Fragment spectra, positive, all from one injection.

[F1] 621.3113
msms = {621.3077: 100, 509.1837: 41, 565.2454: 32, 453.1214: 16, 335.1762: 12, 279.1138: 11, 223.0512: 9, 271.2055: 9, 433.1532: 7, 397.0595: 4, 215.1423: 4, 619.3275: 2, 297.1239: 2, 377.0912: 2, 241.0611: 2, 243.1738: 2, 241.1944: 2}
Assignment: Likely formula C33H50O7P2 ([M+H]+, ion C33H51O7P2+). Class: Benzene and substituted derivatives. Estimated probability 0.95. RT = 4.8 min.
Chance of each structure for C33H50O7P2 [M+H]+: CC(C)(C)c1ccc(OP2OCC3(CO2)COP(=O)(Oc2ccc(C(C)(C)C)cc2C(C)(C)C)OC3)c(C(C)(C)C)c1, p=30% | CC(C)(C)c1ccc(OP2(=O)OCC3(CO2)COP(=O)(c2ccc(C(C)(C)C)cc2C(C)(C)C)OC3)c(C(C)(C)C)c1 (in silico), p=4% | something else, p=66%
Peak assignments: m/z 621.3077 C33H51O7P2+ precursor | m/z 565.2454 C29H43O7P2+ (C4H8 lost) | m/z 509.1837 C25H35O7P2+ | m/z 453.1214 C21H27O7P2+ | m/z 433.1532 C19H31O7P2+ | m/z 397.0595 C17H19O7P2+ | m/z 377.0912 C15H23O7P2+ | m/z 297.1239 C15H22O4P+ | m/z 271.2055 C19H27O+ | m/z 243.1738 C17H23O+ | m/z 241.1944 C18H25+ | m/z 241.0611 C11H14O4P+ | m/z 223.0512 C11H12O3P+ | m/z 215.1423 C15H19O+

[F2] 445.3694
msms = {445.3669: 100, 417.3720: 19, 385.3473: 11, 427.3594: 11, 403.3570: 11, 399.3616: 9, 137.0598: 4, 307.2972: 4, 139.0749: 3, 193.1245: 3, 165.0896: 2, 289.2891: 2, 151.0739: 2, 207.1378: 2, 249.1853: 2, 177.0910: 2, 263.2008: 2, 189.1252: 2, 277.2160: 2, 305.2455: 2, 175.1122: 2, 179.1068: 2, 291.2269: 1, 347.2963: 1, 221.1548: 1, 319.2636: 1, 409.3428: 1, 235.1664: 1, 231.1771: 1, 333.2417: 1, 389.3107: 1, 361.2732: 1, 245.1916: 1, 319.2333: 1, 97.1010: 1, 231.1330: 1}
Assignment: Precursor ion composition C29H49O3+; no structure assigned. RT = 4.9 min.
Peak assignments: m/z 445.3669 C29H49O3+ precursor | m/z 427.3594 C29H47O2+ (H2O lost) | m/z 417.3720 C28H49O2+ (CO lost) | m/z 403.3570 C27H47O2+ (C2H2O lost) | m/z 399.3616 C28H47O+ (CH2O2 lost) | m/z 385.3473 C27H45O+ (C2H4O2 lost) | m/z 361.2732 C23H37O3+ (C6H12 lost) | m/z 347.2963 C23H39O2+ (C6H10O lost) | m/z 333.2417 C21H33O3+ | m/z 319.2636 C21H35O2+ | m/z 305.2455 C20H33O2+ | m/z 289.2891 C21H37+ | m/z 277.2160 C18H29O2+ | m/z 263.2008 C17H27O2+ | m/z 249.1853 C16H25O2+ | m/z 245.1916 C17H25O+ | m/z 221.1548 C14H21O2+ | m/z 207.1378 C13H19O2+ | m/z 179.1068 C11H15O2+ | m/z 177.0910 C11H13O2+ | m/z 175.1122 C12H15O+ | m/z 139.0749 C8H11O2+ | m/z 137.0598 C8H9O2+ | m/z 97.1010 C7H13+

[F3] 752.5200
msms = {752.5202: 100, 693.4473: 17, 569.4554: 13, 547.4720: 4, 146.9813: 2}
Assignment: Likely formula C40H76NO8P ([M+Na]+, ion C40H76NNaO8P+). Class: Glycerophospholipids. Estimated probability 0.98. RT = 5.7 min.
Peak assignments: m/z 752.5202 C40H76NNaO8P+ precursor | m/z 693.4473 C37H67NaO8P+ (C3H9N lost) | m/z 146.9813 C2H5NaO4P+

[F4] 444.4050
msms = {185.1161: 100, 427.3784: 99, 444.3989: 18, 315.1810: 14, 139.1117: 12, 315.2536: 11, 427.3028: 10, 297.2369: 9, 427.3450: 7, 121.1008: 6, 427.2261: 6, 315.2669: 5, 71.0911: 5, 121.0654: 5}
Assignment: Likely formula C26H50O4 ([M+NH4]+, ion C26H54NO4+). Class: Fatty Acyls. Estimated probability 0.98. RT = 5.5 min.
Chance of each structure for C26H50O4 [M+NH4]+: Dioctyl sebacate, CCCCCCCCOC(=O)CCCCCCCCC(=O)OCCCCCCCC, p=30% | bis (2ethylhexyl) sebacate, CCCCC(CC)COC(=O)CCCCCCCCC(=O)OCC(CC)CCCC, p=9% | bis(6-methylheptyl) decanedioate, CC(C)CCCCCOC(=O)CCCCCCCCC(=O)OCCCCCC(C)C, p=7% | something else, p=54%
Peak assignments: m/z 427.3784 C26H51O4+ (NH3 lost) | m/z 315.2536 C18H35O4+ | m/z 185.1161 C10H17O3+ | m/z 139.1117 C9H15O+ | m/z 121.1008 C9H13+ | m/z 121.0654 C8H9O+

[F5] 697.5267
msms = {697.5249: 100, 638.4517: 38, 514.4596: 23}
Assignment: Lipid SM 32:1;O2 (C37H75N2O6P, [M+Na]+); chains and positions are not fixed. Estimated probability 0.96. RT = 5.1 min.
Peak assignments: m/z 697.5249 C37H75N2NaO6P+ precursor | m/z 638.4517 C34H66NNaO6P+ (C3H9N lost)

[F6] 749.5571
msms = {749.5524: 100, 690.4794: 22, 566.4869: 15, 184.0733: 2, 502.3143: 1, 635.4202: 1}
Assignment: Likely formula C41H79N2O6P ([M+Na]+, ion C41H79N2NaO6P+). Class: Sphingolipids. Estimated probability 0.99. RT = 5.6 min.
Peak assignments: m/z 749.5524 C41H79N2NaO6P+ precursor | m/z 690.4794 C38H70NNaO6P+ (C3H9N lost) | m/z 635.4202 C33H61N2NaO6P+

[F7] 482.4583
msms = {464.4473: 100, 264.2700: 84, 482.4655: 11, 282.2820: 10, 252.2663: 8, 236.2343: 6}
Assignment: [M+H]+ of Cer 18:1;O2/12:0, C30H59NO3 (rule-based lipid annotation). RT = 5.5 min.
Peak assignments: m/z 464.4473 C30H58NO2+ (H2O lost) | m/z 264.2700 C18H34N+

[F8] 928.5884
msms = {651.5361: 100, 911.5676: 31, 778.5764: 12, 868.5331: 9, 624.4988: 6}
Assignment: phosphatidylinositol; PI 40:6; C49H83O13P; [M+NH4]+. RT = 5.8 min.
Peak assignments: m/z 911.5676 C49H84O13P+ (NH3 lost) | m/z 868.5331 C46H79NO12P+ (C3H8O lost) | m/z 778.5764 C45H81NO7P+

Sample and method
Species: Homo sapiens
Material: plasma
Study: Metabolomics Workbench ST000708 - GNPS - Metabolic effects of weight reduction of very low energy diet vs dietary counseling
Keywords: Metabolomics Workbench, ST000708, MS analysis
